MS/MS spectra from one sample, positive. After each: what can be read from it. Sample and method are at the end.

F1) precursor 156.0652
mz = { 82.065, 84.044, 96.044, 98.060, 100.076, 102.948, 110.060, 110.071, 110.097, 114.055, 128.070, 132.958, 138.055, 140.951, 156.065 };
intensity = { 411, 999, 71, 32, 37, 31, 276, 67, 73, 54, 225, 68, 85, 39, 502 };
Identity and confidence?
Composition C7H10NO3+; not identified further. Observed at 331 s.
Peak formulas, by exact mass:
  m/z 156.065 C7H10NO3+ precursor
  m/z 138.055 C7H8NO2+
  m/z 128.070 C6H10NO2+
  m/z 114.055 C5H8NO2+
  m/z 110.060 C6H8NO+
  m/z 96.044 C5H6NO+
  m/z 84.044 C4H6NO+
  m/z 82.065 C5H8N+

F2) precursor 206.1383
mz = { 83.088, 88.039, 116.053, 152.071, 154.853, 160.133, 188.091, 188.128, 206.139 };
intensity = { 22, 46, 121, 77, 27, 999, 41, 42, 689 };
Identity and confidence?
C9H20NO4+; most likely C9H19NO4 as [M+H]+. No structure assigned. Observed at 345 s.
Chance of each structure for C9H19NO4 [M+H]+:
  CCC(C)C(NC(C)C(O)O)C(=O)O (0.19)
  CC(C)CC(NC(C)C(O)O)C(=O)O (0.04)
  none of these (0.77)
Peak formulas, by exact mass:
  m/z 206.139 C9H20NO4+ precursor
  m/z 188.128 C9H18NO3+
  m/z 160.133 C8H18NO2+
  m/z 88.039 C3H6NO2+

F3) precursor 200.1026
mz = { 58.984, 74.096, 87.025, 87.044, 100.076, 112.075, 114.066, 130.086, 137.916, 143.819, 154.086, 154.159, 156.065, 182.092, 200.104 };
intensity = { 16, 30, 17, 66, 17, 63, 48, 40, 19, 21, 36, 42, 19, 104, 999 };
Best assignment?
Composition C8H14N3O3+; not identified further. Observed at 360 s.
Peak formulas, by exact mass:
  m/z 200.104 C8H14N3O3+ precursor
  m/z 182.092 C8H12N3O2+
  m/z 156.065 C7H10NO3+
  m/z 130.086 C6H12NO2+
  m/z 114.066 C4H8N3O+
  m/z 112.075 C6H10NO+
  m/z 100.076 C5H10NO+
  m/z 87.044 C4H7O2+
  m/z 74.096 C4H12N+

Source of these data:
Source: Homo sapiens
Extract: wet
Treatment: vegan diet
Material: stool
Method: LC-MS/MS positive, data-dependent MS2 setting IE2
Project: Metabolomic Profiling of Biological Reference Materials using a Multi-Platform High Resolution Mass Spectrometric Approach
Keywords: Metabolomics, Biofluid
